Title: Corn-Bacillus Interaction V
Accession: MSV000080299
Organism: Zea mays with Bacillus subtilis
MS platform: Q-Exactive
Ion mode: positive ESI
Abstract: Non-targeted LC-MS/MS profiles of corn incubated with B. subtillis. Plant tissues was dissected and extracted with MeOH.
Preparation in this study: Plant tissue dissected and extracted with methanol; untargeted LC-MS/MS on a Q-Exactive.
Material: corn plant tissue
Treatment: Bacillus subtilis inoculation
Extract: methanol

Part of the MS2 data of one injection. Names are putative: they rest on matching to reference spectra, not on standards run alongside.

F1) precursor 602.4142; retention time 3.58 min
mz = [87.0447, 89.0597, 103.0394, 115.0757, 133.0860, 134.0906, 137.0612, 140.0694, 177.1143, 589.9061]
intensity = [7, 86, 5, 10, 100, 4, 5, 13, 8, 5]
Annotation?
C28H60NO12+; most likely C28H56O12 as [M+NH4]+. No structure assigned. Estimated probability 0.94.
Fragment ions: 87.0447 C4H7O2+; 89.0597 C4H9O2+; 103.0394 C4H7O3+; 115.0757 C6H11O2+; 133.0860 C6H13O3+

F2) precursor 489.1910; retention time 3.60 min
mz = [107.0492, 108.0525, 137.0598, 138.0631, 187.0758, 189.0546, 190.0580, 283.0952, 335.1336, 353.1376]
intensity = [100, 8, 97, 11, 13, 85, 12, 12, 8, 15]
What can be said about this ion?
Composition C29H29O7+; not identified further. This ion alone may not settle the call. Estimated probability 0.95.
Fragment ions: 107.0492 C7H7O+; 137.0598 C8H9O2+; 187.0758 C12H11O2+; 189.0546 C11H9O3+; 283.0952 C17H15O4+; 353.1376 C21H21O5+

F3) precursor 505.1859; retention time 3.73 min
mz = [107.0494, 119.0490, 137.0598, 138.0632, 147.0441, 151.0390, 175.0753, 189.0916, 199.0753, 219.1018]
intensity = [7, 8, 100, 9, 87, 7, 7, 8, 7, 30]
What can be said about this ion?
Best ion formula, uncertain: C29H29O8+. Estimated probability 0.81.
Fragment ions: 107.0494 C7H7O+; 119.0490 C8H7O+; 137.0598 C8H9O2+; 147.0441 C9H7O2+; 151.0390 C8H7O3+; 175.0753 C11H11O2+; 189.0916 C12H13O2+; 199.0753 C13H11O2+; 219.1018 C13H15O3+

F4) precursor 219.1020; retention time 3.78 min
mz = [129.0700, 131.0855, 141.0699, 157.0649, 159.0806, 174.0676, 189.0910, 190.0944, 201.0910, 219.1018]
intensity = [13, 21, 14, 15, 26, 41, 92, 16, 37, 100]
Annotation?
Composition C13H15O3+; not identified further. Estimated probability 1.00.
Fragment ions: 129.0700 C10H9+ loss of C3H6O3; 131.0855 C10H11+ loss of C3H4O3; 141.0699 C11H9+ loss of C2H6O3; 157.0649 C11H9O+ loss of C2H6O2; 159.0806 C11H11O+ loss of C2H4O2; 174.0676 C11H10O2+•; 189.0910 C12H13O2+ loss of CH2O; 201.0910 C13H13O2+ loss of H2O; 219.1018 C13H15O3+ precursor

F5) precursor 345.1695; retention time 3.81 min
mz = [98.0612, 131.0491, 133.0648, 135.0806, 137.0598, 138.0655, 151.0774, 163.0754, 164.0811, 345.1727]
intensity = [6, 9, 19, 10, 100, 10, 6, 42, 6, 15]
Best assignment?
C20H25O5+; most likely C20H24O5 as [M+H]+. No structure assigned. Estimated probability 0.91.
Fragment ions: 131.0491 C9H7O+; 133.0648 C9H9O+; 135.0806 C9H11O+; 137.0598 C8H9O2+; 163.0754 C10H11O2+; 345.1727 C20H25O5+ precursor

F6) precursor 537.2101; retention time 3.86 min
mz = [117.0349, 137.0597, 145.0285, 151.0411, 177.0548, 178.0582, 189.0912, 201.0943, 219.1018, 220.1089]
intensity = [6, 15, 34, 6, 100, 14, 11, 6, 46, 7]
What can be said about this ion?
Composition C30H33O9+; not identified further. Estimated probability 1.00.
Fragment ions: 137.0597 C8H9O2+; 145.0285 C9H5O2+; 177.0548 C10H9O3+; 189.0912 C12H13O2+; 219.1018 C13H15O3+

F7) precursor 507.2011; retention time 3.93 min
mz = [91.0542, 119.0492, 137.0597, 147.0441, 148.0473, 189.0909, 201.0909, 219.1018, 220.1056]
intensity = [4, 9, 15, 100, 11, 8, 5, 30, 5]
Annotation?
Neutral formula C29H30O8 ([M+H]+); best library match Lariciresinol p-coumarate, SMILES COc1cc(CC2COC(c3ccc(O)c(OC)c3)C2COC(=O)C=Cc2ccc(O)cc2)ccc1O. Compound class: Furanoid lignans.
Fragment ions: 91.0542 C7H7+ benzyl/tropylium; 119.0492 C8H7O+ (*C=Cc1ccc(O)cc1); 137.0597 C8H9O2+ (*Cc1ccc(O)c(OC)c1); 147.0441 C9H7O2+ coumaroyl acylium; 189.0909 C12H13O2+; 201.0909 C13H13O2+; 219.1018 C13H15O3+

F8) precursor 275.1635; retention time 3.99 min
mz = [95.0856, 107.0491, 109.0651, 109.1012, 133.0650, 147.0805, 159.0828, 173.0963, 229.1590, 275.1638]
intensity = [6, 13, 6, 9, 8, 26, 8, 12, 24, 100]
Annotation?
C17H23O3+; most likely C17H22O3 as [M+H]+. No structure assigned. Class: Prenol lipids. Estimated probability 0.97.
Structure candidates for C17H22O3 [M+H]+, most likely first: Podocarpic acid, CC1(C(=O)O)CCCC2(C)c3cc(O)ccc3CCC12: 0.48; CC1(C(=O)O)CCCC2(C)C3C=CC(=O)C=C3CCC12 (in silico): 0.03; other: 0.49
Fragment ions: 95.0856 C7H11+; 107.0491 C7H7O+; 109.0651 C7H9O+; 109.1012 C8H13+; 133.0650 C9H9O+; 147.0805 C10H11O+; 173.0963 C12H13O+; 229.1590 C16H21O+ loss of CH2O2; 275.1638 C17H23O3+ precursor

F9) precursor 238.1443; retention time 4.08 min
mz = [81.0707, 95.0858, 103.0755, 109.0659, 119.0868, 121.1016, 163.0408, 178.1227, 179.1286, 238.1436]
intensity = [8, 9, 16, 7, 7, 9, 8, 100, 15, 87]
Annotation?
Composition C13H20NO3+; not identified further. Estimated probability 0.96.
Fragment ions: 81.0707 C6H9+; 95.0858 C7H11+; 103.0755 C5H11O2+; 121.1016 C9H13+; 178.1227 C11H16NO+ loss of C2H4O2; 238.1436 C13H20NO3+ precursor

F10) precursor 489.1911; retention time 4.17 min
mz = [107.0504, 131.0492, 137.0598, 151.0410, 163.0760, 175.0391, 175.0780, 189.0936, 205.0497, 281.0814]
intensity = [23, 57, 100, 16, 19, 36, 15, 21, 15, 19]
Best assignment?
Composition C29H29O7+; not identified further. Estimated probability 0.92.
Fragment ions: 131.0492 C9H7O+; 137.0598 C8H9O2+; 163.0760 C10H11O2+; 175.0391 C10H7O3+; 205.0497 C11H9O4+; 281.0814 C17H13O4+

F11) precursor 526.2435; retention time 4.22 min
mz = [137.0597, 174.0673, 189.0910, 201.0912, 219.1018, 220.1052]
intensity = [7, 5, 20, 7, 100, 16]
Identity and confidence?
C29H36NO8+; most likely C29H32O8 as [M+NH4]+. No structure assigned. Estimated probability 0.99.
Fragment ions: 137.0597 C8H9O2+; 189.0910 C12H13O2+; 201.0912 C13H13O2+; 219.1018 C13H15O3+

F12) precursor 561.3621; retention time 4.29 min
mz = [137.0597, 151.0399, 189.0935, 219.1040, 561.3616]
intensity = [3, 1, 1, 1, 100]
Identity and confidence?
C27H54NaO10+; most likely C27H54O10 as [M+Na]+. No structure assigned. This ion alone may not settle the call. Estimated probability 0.90.
Fragment ions: 137.0597 C8H9O2+; 151.0399 C8H7O3+; 561.3616 C27H54NaO10+ precursor

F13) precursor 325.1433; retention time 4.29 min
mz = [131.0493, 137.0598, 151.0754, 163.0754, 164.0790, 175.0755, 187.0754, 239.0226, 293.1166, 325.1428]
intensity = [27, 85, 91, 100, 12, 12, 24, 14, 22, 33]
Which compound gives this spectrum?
Composition C20H21O4+; not identified further. Estimated probability 1.00.
Fragment ions: 131.0493 C9H7O+; 137.0598 C8H9O2+; 151.0754 C9H11O2+; 163.0754 C10H11O2+; 175.0755 C11H11O2+; 187.0754 C12H11O2+; 293.1166 C19H17O3+ loss of CH4O; 325.1428 C20H21O4+ precursor

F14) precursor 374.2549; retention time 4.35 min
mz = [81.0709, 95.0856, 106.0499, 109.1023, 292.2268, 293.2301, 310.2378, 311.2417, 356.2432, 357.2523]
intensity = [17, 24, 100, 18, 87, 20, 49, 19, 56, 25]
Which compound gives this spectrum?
C19H36NO6+; most likely C19H35NO6 as [M+H]+. No structure assigned. Estimated probability 0.97.
Structure candidates for C19H35NO6 [M+H]+, most likely first: O=C(O)CCCCCCCCCCCCCCC(=O)NC(CO)C(=O)O (in silico): 0.20; other: 0.80
Fragment ions: 81.0709 C6H9+; 95.0856 C7H11+; 106.0499 C3H8NO3+; 292.2268 C18H30NO2+ loss of CH6O4; 310.2378 C18H32NO3+ loss of CH2O2 + H2O; 356.2432 C19H34NO5+ loss of H2O

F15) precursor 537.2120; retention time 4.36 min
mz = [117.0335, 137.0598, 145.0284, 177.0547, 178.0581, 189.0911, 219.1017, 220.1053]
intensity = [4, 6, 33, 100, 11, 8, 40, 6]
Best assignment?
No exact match. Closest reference: Lariciresinol p-coumarate, COc1cc(CC2COC(c3ccc(O)c(OC)c3)C2COC(=O)C=Cc2ccc(O)cc2)ccc1O ([M+H]+ 507.2013), shifted by +30.0106 (+CH2O). Likely C30H32O9, observed as [M+H]+. The formula is firmer than the structure.
Fragment ions: 137.0598 C8H9O2+; 177.0547 C10H9O3+; 189.0911 C12H13O2+; 219.1017 C13H15O3+

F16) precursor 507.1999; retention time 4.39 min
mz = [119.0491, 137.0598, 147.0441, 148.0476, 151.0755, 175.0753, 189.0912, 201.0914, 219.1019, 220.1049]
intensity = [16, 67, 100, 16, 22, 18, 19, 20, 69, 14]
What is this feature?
Formula C29H30O8, ion [M+H]+. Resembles Lariciresinol p-coumarate (COc1cc(CC2COC(c3ccc(O)c(OC)c3)C2COC(=O)C=Cc2ccc(O)cc2)ccc1O) but not peak for peak; possibly an isomer.
Fragment ions: 119.0491 C8H7O+; 137.0598 C8H9O2+; 147.0441 C9H7O2+; 151.0755 C9H11O2+; 189.0912 C12H13O2+; 201.0914 C13H13O2+; 219.1019 C13H15O3+

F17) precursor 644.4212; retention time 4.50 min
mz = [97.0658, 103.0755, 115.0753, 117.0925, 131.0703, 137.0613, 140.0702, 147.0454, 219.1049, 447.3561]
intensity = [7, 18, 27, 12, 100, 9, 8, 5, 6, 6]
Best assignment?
C30H62NO13+; most likely C30H58O13 as [M+NH4]+. No structure assigned. Estimated probability 0.94.
Fragment ions: 97.0658 C6H9O+; 103.0755 C5H11O2+; 115.0753 C6H11O2+; 131.0703 C6H11O3+

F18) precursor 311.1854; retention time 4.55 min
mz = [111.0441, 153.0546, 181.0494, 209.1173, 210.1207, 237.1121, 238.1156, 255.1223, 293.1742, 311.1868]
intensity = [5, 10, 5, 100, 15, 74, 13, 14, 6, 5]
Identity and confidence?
Best ion formula, uncertain: C17H27O5+. Estimated probability 0.89.
Fragment ions: 111.0441 C6H7O2+; 153.0546 C8H9O3+; 181.0494 C9H9O4+; 209.1173 C12H17O3+; 237.1121 C13H17O4+ loss of C4H10O; 255.1223 C13H19O5+ loss of C4H8; 293.1742 C17H25O4+ loss of H2O; 311.1868 C17H27O5+ precursor

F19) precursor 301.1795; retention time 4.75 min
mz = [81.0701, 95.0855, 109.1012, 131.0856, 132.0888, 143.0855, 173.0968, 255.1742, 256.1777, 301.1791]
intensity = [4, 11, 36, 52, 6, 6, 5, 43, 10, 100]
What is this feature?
C19H25O3+; most likely C19H24O3 as [M+H]+. No structure assigned. Class: Prenol lipids. Estimated probability 0.97.
Structure candidates for C19H24O3 [M+H]+, most likely first: Angustanoic acid G, CC(=O)c1ccc2c(c1)CCC1C(C)(C(=O)O)CCCC21C: 0.49; other: 0.51
Fragment ions: 81.0701 C6H9+; 95.0855 C7H11+; 109.1012 C8H13+; 131.0856 C10H11+; 143.0855 C11H11+; 173.0968 C12H13O+; 255.1742 C18H23O+ loss of CH2O2; 301.1791 C19H25O3+ precursor

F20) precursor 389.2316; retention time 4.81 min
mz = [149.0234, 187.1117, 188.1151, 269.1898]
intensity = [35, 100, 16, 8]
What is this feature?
C23H33O5+; most likely C23H32O5 as [M+H]+. No structure assigned. Class: Prenol lipids. Estimated probability 0.96.
Structure candidates for C23H32O5 [M+H]+, most likely first: CC(C)c1ccc2c(c1)C(=O)CC1C(C)(C(=O)OCC(O)CO)CCCC21C (in silico): 0.06; CC(C)c1ccc2c(c1)C(=O)CC1C(C)(C(=O)OC(CO)CO)CCCC21C (in silico): 0.04; other: 0.90
Fragment ions: 149.0234 C8H5O3+; 187.1117 C13H15O+; 269.1898 C19H25O+

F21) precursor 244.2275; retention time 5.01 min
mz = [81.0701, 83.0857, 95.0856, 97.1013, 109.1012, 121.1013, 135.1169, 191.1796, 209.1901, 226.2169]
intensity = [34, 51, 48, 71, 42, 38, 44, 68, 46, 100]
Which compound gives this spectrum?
Composition C14H30NO2+; not identified further. Estimated probability 1.00.
Fragment ions: 81.0701 C6H9+; 83.0857 C6H11+; 95.0856 C7H11+; 97.1013 C7H13+; 109.1012 C8H13+; 121.1013 C9H13+; 191.1796 C14H23+ loss of 2 H2O + NH3; 209.1901 C14H25O+ loss of H2O + NH3; 226.2169 C14H28NO+ loss of H2O

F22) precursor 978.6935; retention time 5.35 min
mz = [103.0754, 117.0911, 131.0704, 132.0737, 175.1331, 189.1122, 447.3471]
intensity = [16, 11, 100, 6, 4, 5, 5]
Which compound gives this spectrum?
Unknown.

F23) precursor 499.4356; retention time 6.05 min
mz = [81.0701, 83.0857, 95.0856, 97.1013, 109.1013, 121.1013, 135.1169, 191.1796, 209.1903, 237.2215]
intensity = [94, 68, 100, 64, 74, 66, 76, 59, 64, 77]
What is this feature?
C30H59O5+; most likely C30H58O5 as [M+H]+. No structure assigned. Estimated probability 0.81.
Fragment ions: 81.0701 C6H9+; 83.0857 C6H11+; 95.0856 C7H11+; 97.1013 C7H13+; 109.1013 C8H13+; 121.1013 C9H13+; 135.1169 C10H15+; 191.1796 C14H23+; 209.1903 C14H25O+; 237.2215 C16H29O+
